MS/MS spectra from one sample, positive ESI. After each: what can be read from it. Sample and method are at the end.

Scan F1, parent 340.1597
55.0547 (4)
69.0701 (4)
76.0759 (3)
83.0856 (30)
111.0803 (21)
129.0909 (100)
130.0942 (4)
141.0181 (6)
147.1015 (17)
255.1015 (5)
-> Ion C13H26NO9+, likely [M+NH4]+ of C13H22O9; structure open. Observed at 103 s.
Assigned peaks: 55.0547 C4H7+ | 69.0701 C5H9+ | 83.0856 C6H11+ | 111.0803 C7H11O+ | 129.0909 C7H13O2+ | 141.0181 C6H5O4+ | 147.1015 C7H15O3+

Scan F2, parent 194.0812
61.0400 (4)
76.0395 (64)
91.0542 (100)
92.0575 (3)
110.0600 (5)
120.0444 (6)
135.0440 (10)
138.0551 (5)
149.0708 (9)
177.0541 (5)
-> The ion is C10H12NO3+. Observed at 106 s.
Assigned peaks: 76.0395 C2H6NO2+ | 91.0542 C7H7+ | 110.0600 C6H8NO+ (loss of C4H4O2) | 120.0444 C7H6NO+ (loss of C3H6O2) | 135.0440 C8H7O2+ (loss of C2H5NO) | 138.0551 C7H8NO2+ (loss of C3H4O) | 177.0541 C10H9O3+ (loss of NH3)

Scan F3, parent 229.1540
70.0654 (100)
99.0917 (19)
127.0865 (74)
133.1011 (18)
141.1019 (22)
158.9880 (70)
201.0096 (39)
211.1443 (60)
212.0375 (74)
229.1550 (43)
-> Ion C11H21N2O3+, likely [M+H]+ of C11H20N2O3; structure open. Likely class: Carboxylic acids and derivatives. Observed at 110 s.
Assigned peaks: 70.0654 C4H8N+ | 99.0917 C5H11N2+ | 127.0865 C6H11N2O+ | 133.1011 C10H13+ (loss of CH8N2O3) | 141.1019 C7H13N2O+ (loss of C4H8O2) | 211.1443 C11H19N2O2+ (loss of H2O) | 229.1550 C11H21N2O3+ precursor

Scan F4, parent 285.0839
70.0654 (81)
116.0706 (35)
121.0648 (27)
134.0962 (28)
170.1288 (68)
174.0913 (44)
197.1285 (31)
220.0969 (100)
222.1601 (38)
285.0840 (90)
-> Ion C13H14N2NaO4+, likely [M+Na]+ of C13H14N2O4; structure open. Likely class: Indoles and derivatives. This ion alone may not settle the call. Observed at 113 s.
Assigned peaks: 70.0654 C4H8N+ | 116.0706 C5H10NO2+ | 121.0648 C8H9O+ | 134.0962 C9H12N+ | 174.0913 C11H12NO+ | 220.0969 C12H14NO3+ (loss of CNNaO) | 285.0840 C13H14N2NaO4+ precursor

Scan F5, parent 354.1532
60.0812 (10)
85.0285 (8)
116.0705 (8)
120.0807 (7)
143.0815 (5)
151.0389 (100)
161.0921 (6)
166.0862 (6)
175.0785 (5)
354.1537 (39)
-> The ion is C17H24NO7+. Observed at 113 s.
Assigned peaks: 60.0812 C3H10N+ | 85.0285 C4H5O2+ | 116.0705 C5H10NO2+ | 120.0807 C8H10N+ | 151.0389 C8H7O3+ | 166.0862 C9H12NO2+ | 354.1537 C17H24NO7+ precursor

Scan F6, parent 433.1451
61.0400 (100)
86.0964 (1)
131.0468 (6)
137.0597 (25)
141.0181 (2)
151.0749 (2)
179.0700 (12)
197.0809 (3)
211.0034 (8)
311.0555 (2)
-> Not annotated. Observed at 115 s.

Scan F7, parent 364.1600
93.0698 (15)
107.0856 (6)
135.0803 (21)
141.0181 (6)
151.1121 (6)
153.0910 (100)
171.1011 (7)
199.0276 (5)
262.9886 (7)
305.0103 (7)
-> Ion C15H26NO9+, likely [M+NH4]+ of C15H22O9; structure open. Observed at 115 s.
Assigned peaks: 93.0698 C7H9+ | 107.0856 C8H11+ | 135.0803 C9H11O+ | 141.0181 C6H5O4+ | 151.1121 C10H15O+ | 153.0910 C9H13O2+ | 171.1011 C9H15O3+

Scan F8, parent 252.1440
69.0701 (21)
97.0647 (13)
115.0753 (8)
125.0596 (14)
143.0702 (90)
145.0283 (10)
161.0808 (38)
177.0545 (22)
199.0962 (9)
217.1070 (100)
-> Ion C10H22NO6+, likely [M+NH4]+ of C10H18O6; structure open. Likely class: Hydroxy acids and derivatives. Observed at 116 s.
Assigned peaks: 69.0701 C5H9+ | 97.0647 C6H9O+ | 115.0753 C6H11O2+ | 125.0596 C7H9O2+ | 143.0702 C7H11O3+ | 161.0808 C7H13O4+ (loss of C3H9NO2) | 199.0962 C10H15O4+ (loss of 2 H2O + NH3) | 217.1070 C10H17O5+ (loss of H2O + NH3)
Ranked candidates for C10H18O6 [M+NH4]+: 7-(2,3-dihydroxypropoxy)-7-oxoheptanoic acid, O=C(O)CCCCCC(=O)OCC(O)CO (in silico) (0.07) | O=C(O)CCCCCC(=O)OC(CO)CO (in silico) (0.03) | none of these (0.90)

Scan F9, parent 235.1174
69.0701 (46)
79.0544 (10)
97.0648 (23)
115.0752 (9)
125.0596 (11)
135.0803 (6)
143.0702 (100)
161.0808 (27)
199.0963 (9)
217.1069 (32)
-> Ion C10H19O6+, likely [M+H]+ of C10H18O6; structure open. Likely class: Hydroxy acids and derivatives. Observed at 117 s.
Assigned peaks: 69.0701 C5H9+ | 79.0544 C6H7+ | 97.0648 C6H9O+ | 115.0752 C6H11O2+ | 125.0596 C7H9O2+ | 135.0803 C9H11O+ | 143.0702 C7H11O3+ (loss of C3H8O3) | 161.0808 C7H13O4+ (loss of C3H6O2) | 199.0963 C10H15O4+ (loss of 2 H2O) | 217.1069 C10H17O5+ (loss of H2O)
Ranked candidates for C10H18O6 [M+H]+: 7-(2,3-dihydroxypropoxy)-7-oxoheptanoic acid, O=C(O)CCCCCC(=O)OCC(O)CO (in silico) (0.12) | O=C(O)CCCCCC(=O)OC(CO)CO (in silico) (0.05) | CC(CC(C)C(=O)OC(CO)CO)C(=O)O (0.03) | none of these (0.80)

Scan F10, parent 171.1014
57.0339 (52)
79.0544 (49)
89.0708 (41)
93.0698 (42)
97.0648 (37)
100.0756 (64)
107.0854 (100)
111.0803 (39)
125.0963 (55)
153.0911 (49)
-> Ion C9H15O3+, likely [M+H]+ of C9H14O3; structure open. Observed at 120 s.
Assigned peaks: 57.0339 C3H5O+ | 79.0544 C6H7+ (loss of C3H8O3) | 93.0698 C7H9+ (loss of C2H6O3) | 97.0648 C6H9O+ (loss of C3H6O2) | 107.0854 C8H11+ (loss of CH2O2 + H2O) | 111.0803 C7H11O+ (loss of C2H4O2) | 125.0963 C8H13O+ (loss of CH2O2) | 153.0911 C9H13O2+ (loss of H2O)

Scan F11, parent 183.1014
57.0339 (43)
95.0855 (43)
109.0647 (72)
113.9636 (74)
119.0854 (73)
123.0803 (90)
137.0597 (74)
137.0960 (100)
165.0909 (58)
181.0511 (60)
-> The ion is C10H15O3+. Observed at 121 s.
Assigned peaks: 57.0339 C3H5O+ | 95.0855 C7H11+ (loss of C3H4O3) | 109.0647 C7H9O+ (loss of C3H6O2) | 119.0854 C9H11+ (loss of CH2O2 + H2O) | 123.0803 C8H11O+ (loss of C2H4O2) | 137.0597 C8H9O2+ (loss of C2H6O) | 137.0960 C9H13O+ (loss of CH2O2) | 165.0909 C10H13O2+ (loss of H2O)

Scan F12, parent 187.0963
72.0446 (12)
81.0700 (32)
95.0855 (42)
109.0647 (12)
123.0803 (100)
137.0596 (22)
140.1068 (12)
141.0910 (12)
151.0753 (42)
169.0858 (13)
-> The ion is C9H15O4+. Observed at 121 s.
Assigned peaks: 81.0700 C6H9+ | 95.0855 C7H11+ (loss of C2H4O4) | 109.0647 C7H9O+ (loss of C2H6O3) | 123.0803 C8H11O+ (loss of CH2O2 + H2O) | 137.0596 C8H9O2+ (loss of CH6O2) | 141.0910 C8H13O2+ (loss of CH2O2) | 151.0753 C9H11O2+ (loss of 2 H2O) | 169.0858 C9H13O3+ (loss of H2O)

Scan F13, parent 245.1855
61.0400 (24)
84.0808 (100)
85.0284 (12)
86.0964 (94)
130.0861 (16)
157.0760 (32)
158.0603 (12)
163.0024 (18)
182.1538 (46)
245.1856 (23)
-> Ion C12H25N2O3+, likely [M+H]+ of C12H24N2O3; structure open. Likely class: Carboxylic acids and derivatives. Observed at 122 s.
Assigned peaks: 84.0808 C5H10N+ | 85.0284 C4H5O2+ | 86.0964 C5H12N+ | 130.0861 C6H12NO2+ | 182.1538 C11H20NO+ (loss of CH5NO2) | 245.1856 C12H25N2O3+ precursor

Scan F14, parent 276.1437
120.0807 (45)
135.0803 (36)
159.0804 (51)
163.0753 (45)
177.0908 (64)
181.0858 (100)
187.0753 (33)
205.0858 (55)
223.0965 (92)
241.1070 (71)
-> The ion is C12H22NO6+. Observed at 122 s.
Assigned peaks: 135.0803 C9H11O+ | 159.0804 C11H11O+ | 163.0753 C10H11O2+ | 177.0908 C11H13O2+ (loss of CH9NO4) | 181.0858 C10H13O3+ (loss of C2H9NO3) | 187.0753 C12H11O2+ (loss of H11NO4) | 205.0858 C12H13O3+ (loss of H9NO3) | 223.0965 C12H15O4+ (loss of 2 H2O + NH3) | 241.1070 C12H17O5+ (loss of H2O + NH3)

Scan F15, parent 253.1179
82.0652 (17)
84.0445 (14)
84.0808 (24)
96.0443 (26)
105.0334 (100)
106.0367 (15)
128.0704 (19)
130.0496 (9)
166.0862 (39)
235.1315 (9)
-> Ion C12H17N2O4+, likely [M+H]+ of C12H16N2O4; structure open. Likely class: Carboxylic acids and derivatives. Observed at 123 s.
Assigned peaks: 82.0652 C5H8N+ | 84.0445 C4H6NO+ | 84.0808 C5H10N+ | 96.0443 C5H6NO+ | 105.0334 C7H5O+ | 128.0704 C6H10NO2+ | 130.0496 C5H8NO3+ | 166.0862 C9H12NO2+ (loss of C3H5NO2)

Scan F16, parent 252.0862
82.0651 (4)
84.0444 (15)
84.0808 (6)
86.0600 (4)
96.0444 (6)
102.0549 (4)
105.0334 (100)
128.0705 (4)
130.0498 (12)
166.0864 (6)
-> C12H13NO5, [M+H]+: 2-(phenylcarbonylamino)pentanedioic acid or an isomer (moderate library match). O=C(O)CCC(NC(=O)c1ccccc1)C(=O)O. Class: Carboxylic acids and derivatives. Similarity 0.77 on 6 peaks. Observed at 123 s.
Assigned peaks: 84.0444 C4H6NO+ | 102.0549 C4H8NO2+ | 105.0334 C7H5O+ | 130.0498 C5H8NO3+

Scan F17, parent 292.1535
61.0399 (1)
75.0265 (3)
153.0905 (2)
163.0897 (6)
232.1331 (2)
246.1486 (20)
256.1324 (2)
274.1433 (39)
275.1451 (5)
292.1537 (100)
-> Ion C16H22NO4+, likely [M+H]+ of C16H21NO4; structure open. Observed at 125 s.
Assigned peaks: 232.1331 C14H18NO2+ (loss of C2H4O2) | 246.1486 C15H20NO2+ (loss of CH2O2) | 256.1324 C16H18NO2+ (loss of 2 H2O) | 274.1433 C16H20NO3+ (loss of H2O) | 292.1537 C16H22NO4+ precursor
Ranked candidates for C16H21NO4 [M+H]+: O=C1CC2CC3C(=O)C4(O)N5CCCC13C4(C2)C(O)CC5 (0.21) | O=C1C=C2C(O)(CCCN3CCC4=CCC(O)CC423)CO1 (0.04) | none of these (0.75)

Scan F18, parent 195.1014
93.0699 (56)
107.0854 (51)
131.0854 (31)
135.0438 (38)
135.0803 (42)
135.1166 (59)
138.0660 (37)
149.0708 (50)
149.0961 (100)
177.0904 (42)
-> The ion is best explained as C11H15O3+. Observed at 127 s.
Assigned peaks: 93.0699 C7H9+ | 107.0854 C8H11+ (loss of C3H4O3) | 131.0854 C10H11+ (loss of CH2O2 + H2O) | 135.0438 C8H7O2+ (loss of C3H8O) | 135.0803 C9H11O+ (loss of C2H4O2) | 149.0961 C10H13O+ (loss of CH2O2) | 177.0904 C11H13O2+ (loss of H2O)

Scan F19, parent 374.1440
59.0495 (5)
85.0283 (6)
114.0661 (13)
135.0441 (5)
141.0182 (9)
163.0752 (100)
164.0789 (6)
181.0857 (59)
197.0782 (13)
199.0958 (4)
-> Ion C16H24NO9+, likely [M+NH4]+ of C16H20O9; structure open. Likely class: Organooxygen compounds. Observed at 128 s.
Assigned peaks: 59.0495 C3H7O+ | 85.0283 C4H5O2+ | 135.0441 C8H7O2+ | 141.0182 C6H5O4+ | 163.0752 C10H11O2+ | 181.0857 C10H13O3+ | 199.0958 C10H15O4+

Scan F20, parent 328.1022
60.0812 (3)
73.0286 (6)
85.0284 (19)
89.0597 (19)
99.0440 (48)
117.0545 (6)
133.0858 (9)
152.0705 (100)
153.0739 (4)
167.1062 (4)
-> The ion is C14H18NO8+. Likely class: Organooxygen compounds. Observed at 130 s.
Assigned peaks: 73.0286 C3H5O2+ | 85.0284 C4H5O2+ | 89.0597 C4H9O2+ | 99.0440 C5H7O2+ | 117.0545 C5H9O3+ | 133.0858 C6H13O3+ | 152.0705 C8H10NO2+

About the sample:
Species: Homo sapiens
Acquired on: Q Exactive
Method: C18 RP-UHPLC, positive mode, Q Exactive
Clinical group: no diabetes, overweight
Material: urine
Study: IIN - Seed Urine Data
MassIVE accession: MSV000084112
